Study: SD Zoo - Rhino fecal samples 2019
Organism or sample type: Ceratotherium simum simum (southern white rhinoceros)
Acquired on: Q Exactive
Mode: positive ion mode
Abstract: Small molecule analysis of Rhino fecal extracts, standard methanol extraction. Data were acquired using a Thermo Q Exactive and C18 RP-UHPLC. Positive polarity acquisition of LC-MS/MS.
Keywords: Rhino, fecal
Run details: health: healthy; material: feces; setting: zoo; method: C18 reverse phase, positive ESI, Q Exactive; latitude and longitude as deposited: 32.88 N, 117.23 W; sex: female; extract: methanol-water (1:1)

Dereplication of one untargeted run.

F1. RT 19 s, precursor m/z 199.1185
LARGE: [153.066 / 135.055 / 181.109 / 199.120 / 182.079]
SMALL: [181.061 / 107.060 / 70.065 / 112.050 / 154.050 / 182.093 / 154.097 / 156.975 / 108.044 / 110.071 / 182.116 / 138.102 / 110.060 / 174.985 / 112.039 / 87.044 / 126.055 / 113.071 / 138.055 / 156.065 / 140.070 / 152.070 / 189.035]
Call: Tentative composition C8H15N4O2+. Estimated probability 0.69.
Annotated peaks: 70.065: C4H8N+ | 87.044: C4H7O2+ | 107.060: C6H7N2+ | 108.044: C6H6NO+ | 110.060: C6H8NO+ | 110.071: C5H8N3+ | 112.039: C5H6NO2+ | 112.050: C4H6N3O+ | 113.071: C5H9N2O+ | 126.055: C6H8NO2+ | 135.055: C7H7N2O+ | 138.055: C7H8NO2+ | 138.102: C7H12N3+ | 140.070: C7H10NO2+ | 153.066: C7H9N2O2+ | 154.097: C7H12N3O+ | 181.109: C8H13N4O+ | 182.093: C8H12N3O2+ | 199.120: C8H15N4O2+ precursor

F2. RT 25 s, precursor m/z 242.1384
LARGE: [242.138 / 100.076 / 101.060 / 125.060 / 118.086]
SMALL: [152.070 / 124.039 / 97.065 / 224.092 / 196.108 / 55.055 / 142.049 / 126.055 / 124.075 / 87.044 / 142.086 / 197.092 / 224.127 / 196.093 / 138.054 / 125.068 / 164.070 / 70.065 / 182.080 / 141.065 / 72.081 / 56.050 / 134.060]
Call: Ion formula C12H20NO4+; adduct and structure open. Estimated probability 1.00.
Annotated peaks: 55.055: C4H7+ | 56.050: C3H6N+ | 70.065: C4H8N+ | 72.081: C4H10N+ | 87.044: C4H7O2+ | 97.065: C6H9O+ | 100.076: C5H10NO+ | 101.060: C5H9O2+ | 118.086: C5H12NO2+ | 124.039: C6H6NO2+ | 124.075: C7H10NO+ | 125.060: C7H9O2+ | 126.055: C6H8NO2+ | 138.054: C7H8NO2+ | 142.049: C6H8NO3+ | 142.086: C7H12NO2+ | 152.070: C8H10NO2+ | 164.070: C9H10NO2+ | 242.138: C12H20NO4+ precursor

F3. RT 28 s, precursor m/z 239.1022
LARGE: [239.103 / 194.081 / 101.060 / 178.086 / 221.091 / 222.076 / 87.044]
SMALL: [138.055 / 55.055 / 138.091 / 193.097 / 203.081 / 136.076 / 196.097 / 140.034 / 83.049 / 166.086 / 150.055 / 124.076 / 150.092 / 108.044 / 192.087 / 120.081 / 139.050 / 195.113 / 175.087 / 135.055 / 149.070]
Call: Likely formula C11H14N2O4 ([M+H]+, ion C11H15N2O4+). Estimated probability 0.84.
Annotated peaks: 55.055: C4H7+ | 83.049: C5H7O+ | 87.044: C4H7O2+ | 101.060: C5H9O2+ | 108.044: C6H6NO+ | 120.081: C8H10N+ | 124.076: C7H10NO+ | 135.055: C7H7N2O+ | 136.076: C8H10NO+ | 138.055: C7H8NO2+ | 138.091: C8H12NO+ | 139.050: C6H7N2O2+ | 140.034: C6H6NO3+ | 149.070: C8H9N2O+ | 150.055: C8H8NO2+ | 150.092: C9H12NO+ | 166.086: C9H12NO2+ | 175.087: C10H11N2O+ | 178.086: C10H12NO2+ | 193.097: C10H13N2O2+ | 194.081: C10H12NO3+ | 195.113: C10H15N2O2+ | 196.097: C10H14NO3+ | 203.081: C11H11N2O2+ | 221.091: C11H13N2O3+ | 222.076: C11H12NO4+ | 239.103: C11H15N2O4+ precursor

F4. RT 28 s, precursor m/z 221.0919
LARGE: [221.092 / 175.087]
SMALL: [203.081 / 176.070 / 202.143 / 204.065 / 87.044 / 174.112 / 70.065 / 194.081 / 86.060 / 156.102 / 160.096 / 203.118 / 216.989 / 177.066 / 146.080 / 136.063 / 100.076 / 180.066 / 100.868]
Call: Ion formula C11H13N2O3+; adduct and structure open. Estimated probability 0.97.
Annotated peaks: 70.065: C4H8N+ | 86.060: C4H8NO+ | 87.044: C4H7O2+ | 100.076: C5H10NO+ | 136.063: C7H8N2O+• | 175.087: C10H11N2O+ | 176.070: C10H10NO2+ | 177.066: C9H9N2O2+ | 180.066: C9H10NO3+ | 194.081: C10H12NO3+ | 203.081: C11H11N2O2+ | 204.065: C11H10NO3+ | 221.092: C11H13N2O3+ precursor

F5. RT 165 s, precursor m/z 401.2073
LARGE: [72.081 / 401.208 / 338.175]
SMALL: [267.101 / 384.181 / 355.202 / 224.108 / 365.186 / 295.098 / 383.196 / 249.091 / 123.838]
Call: Likely formula C22H28N2O5 ([M+H]+, ion C22H29N2O5+). Estimated probability 0.94.
Annotated peaks: 72.081: C4H10N+ | 267.101: C17H15O3+ | 338.175: C21H24NO3+ | 355.202: C21H27N2O3+ | 365.186: C22H25N2O3+ | 383.196: C22H27N2O4+ | 384.181: C22H26NO5+ | 401.208: C22H29N2O5+ precursor

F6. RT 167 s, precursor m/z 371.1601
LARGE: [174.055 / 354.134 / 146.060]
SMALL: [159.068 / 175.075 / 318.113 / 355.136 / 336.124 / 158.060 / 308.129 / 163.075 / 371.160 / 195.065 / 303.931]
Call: Ion formula C20H23N2O5+; adduct and structure open. Estimated probability 0.90.
Annotated peaks: 146.060: C9H8NO+ | 158.060: C10H8NO+ | 159.068: C10H9NO+• | 163.075: C10H11O2+ | 174.055: C10H8NO2+ | 175.075: C11H11O2+ | 195.065: C10H11O4+ | 318.113: C20H16NO3+ | 354.134: C20H20NO5+ | 371.160: C20H23N2O5+ precursor

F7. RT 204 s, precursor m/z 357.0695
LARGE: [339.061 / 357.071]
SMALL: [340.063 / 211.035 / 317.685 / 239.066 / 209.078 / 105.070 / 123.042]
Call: No annotation.

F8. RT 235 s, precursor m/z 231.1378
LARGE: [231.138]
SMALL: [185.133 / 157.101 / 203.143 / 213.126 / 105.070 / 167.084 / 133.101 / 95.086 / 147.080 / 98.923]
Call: Ion formula C15H19O2+; adduct and structure open. Likely class: Prenol lipids. Estimated probability 1.00.
Annotated peaks: 95.086: C7H11+ | 105.070: C8H9+ | 133.101: C10H13+ | 147.080: C10H11O+ | 157.101: C12H13+ | 185.133: C14H17+ | 203.143: C14H19O+ | 231.138: C15H19O2+ precursor

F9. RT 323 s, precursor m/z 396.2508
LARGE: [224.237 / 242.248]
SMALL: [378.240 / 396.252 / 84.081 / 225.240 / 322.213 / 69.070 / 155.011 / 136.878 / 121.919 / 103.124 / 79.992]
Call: Likely formula C18H38NO6P ([M+H]+, ion C18H39NO6P+). Estimated probability 0.81.
Annotated peaks: 69.070: C5H9+ | 84.081: C5H10N+ | 155.011: C3H8O5P+ | 224.237: C15H30N+ | 242.248: C15H32NO+ | 322.213: C15H33NO4P+ | 378.240: C18H37NO5P+ | 396.252: C18H39NO6P+ precursor
